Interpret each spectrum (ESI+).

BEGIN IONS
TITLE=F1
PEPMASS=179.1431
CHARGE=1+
85.0650 9 C5H9O+ loss of C7H10
95.0492 9 C6H7O+ loss of C6H12
107.0856 11 C8H11+ loss of C4H8O
109.0649 12 C7H9O+ loss of C5H10
109.1013 30 C8H13+ loss of C4H6O
119.0856 10 C9H11+ loss of C3H8O
121.1013 38 C9H13+ loss of C3H6O
123.0805 7 C8H11O+ loss of C4H8
161.1326 30 C12H17+ loss of H2O
179.1431 100 C12H19O+ (precursor)
END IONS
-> Composition C12H19O+; not identified further. Elutes at 10.0 min.

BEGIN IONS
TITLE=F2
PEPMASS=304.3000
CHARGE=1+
85.1013 5 C6H13+
91.0543 100 C7H7+
111.1169 4 C8H15+
136.1122 91 C9H14N+
156.1748 6 C10H22N+
158.1905 11 C10H24N+
212.2375 19 C14H30N+ loss of C7H8
268.3001 53
304.3017 89 C21H38N+ (precursor)
END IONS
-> Composition C21H38N+; not identified further. Class: Benzene and substituted derivatives. Elutes at 10.0 min.

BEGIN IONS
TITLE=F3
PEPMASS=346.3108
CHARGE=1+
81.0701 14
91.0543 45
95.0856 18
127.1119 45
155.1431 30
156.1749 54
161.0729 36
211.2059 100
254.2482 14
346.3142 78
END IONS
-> Not annotated. Elutes at 10.0 min.

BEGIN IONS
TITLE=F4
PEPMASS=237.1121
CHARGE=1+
111.0441 32 C6H7O2+
111.0805 11 C7H11O+
153.0547 41 C8H9O3+ loss of C5H8O
181.0496 64 C9H9O4+ loss of C4H8
181.1223 12 C11H17O2+ loss of C2O2
191.1067 22 C12H15O2+ loss of CH2O2
195.1017 14 C11H15O3+ loss of C2H2O
209.1174 100 C12H17O3+ loss of CO
219.1017 12 C13H15O3+ loss of H2O
237.1122 65 C13H17O4+ (precursor)
END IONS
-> Composition C13H17O4+; not identified further. Elutes at 10.1 min.

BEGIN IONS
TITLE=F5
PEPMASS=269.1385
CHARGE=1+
111.0439 11 C6H7O2+
115.0388 6 C5H7O3+
153.0545 14 C8H9O3+
181.0493 6 C9H9O4+ loss of C5H12O
181.1220 5 C11H17O2+ loss of C3H4O3
191.1064 9 C12H15O2+ loss of C2H6O3
209.1171 100 C12H17O3+ loss of C2H4O2
237.1120 39 C13H17O4+ loss of CH4O
END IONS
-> Composition C14H21O5+; not identified further. Elutes at 10.1 min.

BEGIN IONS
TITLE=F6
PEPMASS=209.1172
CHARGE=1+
83.0493 15 C5H7O+
107.0492 6 C7H7O+
109.0286 9 C6H5O2+
111.0442 29 C6H7O2+ loss of C6H10O
125.0598 18 C7H9O2+ loss of C5H8O
153.0548 30 C8H9O3+ loss of C4H8
163.1119 12 C11H15O+ loss of CH2O2
181.1225 28 C11H17O2+ loss of CO
191.1068 23 C12H15O2+ loss of H2O
209.1174 100 C12H17O3+ (precursor)
END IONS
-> Composition C12H17O3+; not identified further. Elutes at 10.1 min.

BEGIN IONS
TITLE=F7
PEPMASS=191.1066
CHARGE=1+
93.0700 9 C7H9+ loss of C5H6O2
107.0857 10 C8H11+ loss of C4H4O2
121.1013 6 C9H13+ loss of C3H2O2
131.0856 6 C10H11+ loss of C2H4O2
135.0806 6 C9H11O+ loss of C3H4O
135.1169 6 C10H15+ loss of C2O2
145.1014 9 C11H13+ loss of CH2O2
163.1119 12 C11H15O+ loss of CO
175.0755 6 C11H11O2+ loss of CH4
191.1068 100 C12H15O2+ (precursor)
END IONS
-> Composition C12H15O2+; not identified further. May be an in-source fragment of F4. Elutes at 10.1 min.

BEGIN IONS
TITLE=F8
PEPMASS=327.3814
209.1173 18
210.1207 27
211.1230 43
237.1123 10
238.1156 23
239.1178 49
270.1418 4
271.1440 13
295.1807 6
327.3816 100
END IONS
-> Unassigned. Elutes at 10.1 min.

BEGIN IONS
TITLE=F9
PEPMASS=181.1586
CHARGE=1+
81.0700 5 C6H9+
83.0493 3 C5H7O+ loss of C7H14
93.0699 6 C7H9+ loss of C5H12O
95.0856 3 C7H11+ loss of C5H10O
97.0648 14 C6H9O+ loss of C6H12
107.0855 5 C8H11+ loss of C4H10O
111.0805 12 C7H11O+ loss of C5H10
121.1012 2 C9H13+ loss of C3H8O
125.0961 10 C8H13O+ loss of C4H8
181.1587 100 C12H21O+ (precursor)
END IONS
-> Composition C12H21O+; not identified further. Elutes at 10.1 min.

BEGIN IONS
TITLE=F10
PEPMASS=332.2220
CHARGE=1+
91.0544 10 C7H7+
220.0971 5 C12H14NO3+
240.2689 6
276.1599 100 C16H22NO3+ loss of C4H8
END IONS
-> Ion formula probably C20H30NO3+. Elutes at 10.1 min.

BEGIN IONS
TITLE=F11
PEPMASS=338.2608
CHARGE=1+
91.0543 54 C7H7+
155.1430 2
210.2218 12 C14H28N+
212.2374 7 C14H30N+
222.1128 3
246.1986 18 C14H29ClN+ loss of C7H8
250.1076 7
282.1339 4
302.2849 19 C21H36N+ loss of HCl
338.2622 100 C21H37ClN+ (precursor)
END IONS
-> Composition C21H37ClN+; not identified further. Class: Benzene and substituted derivatives. Elutes at 10.2 min.

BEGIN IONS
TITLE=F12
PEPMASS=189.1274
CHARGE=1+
119.0856 23 C9H11+ loss of C4H6O
133.1012 1 C10H13+ loss of C3H4O
145.1013 2 C11H13+ loss of C2H4O
147.1169 3 C11H15+ loss of C2H2O
156.0935 5 C12H12+•
159.1170 1 C12H15+ loss of CH2O
161.1327 1 C12H17+ loss of CO
171.1169 16 C13H15+ loss of H2O
189.1274 100 C13H17O+ (precursor)
END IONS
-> Likely formula C13H16O ([M+H]+, ion C13H17O+). Elutes at 10.2 min.

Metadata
Source given for the study: environmental samples
Mass spectrometer: Q Exactive
Material: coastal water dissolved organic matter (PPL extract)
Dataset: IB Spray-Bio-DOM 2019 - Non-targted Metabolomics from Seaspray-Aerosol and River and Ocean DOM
